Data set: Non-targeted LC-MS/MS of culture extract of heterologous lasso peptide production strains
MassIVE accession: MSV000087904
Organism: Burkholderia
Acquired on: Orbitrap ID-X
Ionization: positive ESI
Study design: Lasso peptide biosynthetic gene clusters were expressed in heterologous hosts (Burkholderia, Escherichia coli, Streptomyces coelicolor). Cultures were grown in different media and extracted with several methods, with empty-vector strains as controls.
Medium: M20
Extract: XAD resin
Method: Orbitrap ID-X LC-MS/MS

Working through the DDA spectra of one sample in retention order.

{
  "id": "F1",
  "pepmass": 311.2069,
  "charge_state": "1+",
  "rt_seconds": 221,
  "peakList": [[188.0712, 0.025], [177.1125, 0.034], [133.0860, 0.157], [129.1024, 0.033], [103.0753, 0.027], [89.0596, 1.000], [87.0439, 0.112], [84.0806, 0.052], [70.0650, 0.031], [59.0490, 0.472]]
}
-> Likely formula C14H30O7 ([M+H]+, ion C14H31O7+). Class: Organooxygen compounds.
Peak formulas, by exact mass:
- m/z 59.0490 C3H7O+
- m/z 87.0439 C4H7O2+
- m/z 89.0596 C4H9O2+
Structure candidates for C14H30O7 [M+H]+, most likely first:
- CC(O)COC(C)COCCOCCOCCOCCO (in silico) 8%
- CC(CO)OCC(C)OCCOCCOCCOCCO (in silico) 7%
- CC(O)COCCOCCOCCOCCOCC(C)O (in silico) 3%
- none of these 82%

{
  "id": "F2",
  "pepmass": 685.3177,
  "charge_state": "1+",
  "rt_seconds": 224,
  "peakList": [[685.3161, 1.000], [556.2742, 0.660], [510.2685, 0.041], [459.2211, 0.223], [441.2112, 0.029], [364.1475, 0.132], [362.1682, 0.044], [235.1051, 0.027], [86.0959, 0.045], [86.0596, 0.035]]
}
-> Likely formula C31H46N6O10 ([M+Na]+, ion C31H46N6NaO10+).
Peak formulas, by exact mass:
- m/z 86.0596 C4H8NO+
- m/z 86.0959 C5H12N+
- m/z 235.1051 C10H16N2NaO3+
- m/z 556.2742 C26H39N5NaO7+
- m/z 685.3161 C31H46N6NaO10+ (precursor)

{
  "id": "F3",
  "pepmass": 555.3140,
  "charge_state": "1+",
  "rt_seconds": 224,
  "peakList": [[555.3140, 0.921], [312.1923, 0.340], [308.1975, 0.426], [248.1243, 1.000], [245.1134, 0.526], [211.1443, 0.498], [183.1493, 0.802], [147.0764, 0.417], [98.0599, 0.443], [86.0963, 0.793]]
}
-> Likely formula C25H42N6O8 ([M+H]+, ion C25H43N6O8+). Class: Polypeptides.
Peak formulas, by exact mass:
- m/z 86.0963 C5H12N+
- m/z 98.0599 C5H8NO+
- m/z 147.0764 C5H11N2O3+
- m/z 183.1493 C10H19N2O+
- m/z 211.1443 C11H19N2O2+
- m/z 248.1243 C9H18N3O5+
- m/z 308.1975 C16H26N3O3+
- m/z 312.1923 C15H26N3O4+
- m/z 555.3140 C25H43N6O8+ (precursor)
Structure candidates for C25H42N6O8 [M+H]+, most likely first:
- CC(C)CC(NC(=O)C1CCCN1C(=O)C1CCCN1)C(=O)NC(C(=O)NC(CCC(N)=O)C(=O)O)C(C)O (in silico) 9%
- CCC(C)C(NC(=O)C1CCCN1C(=O)C1CCCN1)C(=O)NC(C(=O)NC(CCC(N)=O)C(=O)O)C(C)O (in silico) 5%
- none of these 86%

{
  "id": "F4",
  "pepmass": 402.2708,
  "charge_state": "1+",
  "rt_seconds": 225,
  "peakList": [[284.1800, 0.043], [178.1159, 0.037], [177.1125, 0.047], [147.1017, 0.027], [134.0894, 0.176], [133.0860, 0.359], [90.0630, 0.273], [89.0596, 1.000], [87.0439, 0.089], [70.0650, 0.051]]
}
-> Likely formula C17H36O9 ([M+NH4]+, ion C17H40NO9+).
Peak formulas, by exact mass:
- m/z 87.0439 C4H7O2+
- m/z 89.0596 C4H9O2+
- m/z 177.1125 C8H17O4+
Structure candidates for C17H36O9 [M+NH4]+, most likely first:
- COCCOCCOCCOCCOCCOCCOCCOCCO 23%
- OCCOCCOCCOCCCOCCOCCOCCOCCO (in silico) 6%
- OCCOCCOCCCOCCOCCOCCOCCOCCO (in silico) 3%
- none of these 68%

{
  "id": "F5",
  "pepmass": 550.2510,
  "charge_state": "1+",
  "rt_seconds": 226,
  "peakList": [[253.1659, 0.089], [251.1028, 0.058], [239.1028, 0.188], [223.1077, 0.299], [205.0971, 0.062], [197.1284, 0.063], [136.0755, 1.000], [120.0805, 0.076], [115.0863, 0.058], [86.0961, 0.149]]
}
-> Likely formula C25H35N5O9 ([M+H]+, ion C25H36N5O9+).
Peak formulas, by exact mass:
- m/z 86.0961 C5H12N+
- m/z 115.0863 C5H11N2O+
- m/z 120.0805 C8H10N+
- m/z 136.0755 C8H10NO+
- m/z 197.1284 C10H17N2O2+
- m/z 205.0971 C11H13N2O2+
- m/z 223.1077 C11H15N2O3+
- m/z 239.1028 C11H15N2O4+
- m/z 251.1028 C12H15N2O4+
- m/z 253.1659 C12H21N4O2+
Structure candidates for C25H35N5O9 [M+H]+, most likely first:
- CC(C)CC(NC(=O)C1CCC(=O)N1)C(=O)NC(CO)C(=O)NC(Cc1ccc(O)cc1)C(=O)NCC(=O)O (in silico) 12%
- CCC(C)C(NC(=O)C1CCC(=O)N1)C(=O)NC(CO)C(=O)NC(Cc1ccc(O)cc1)C(=O)NCC(=O)O (in silico) 4%
- none of these 84%
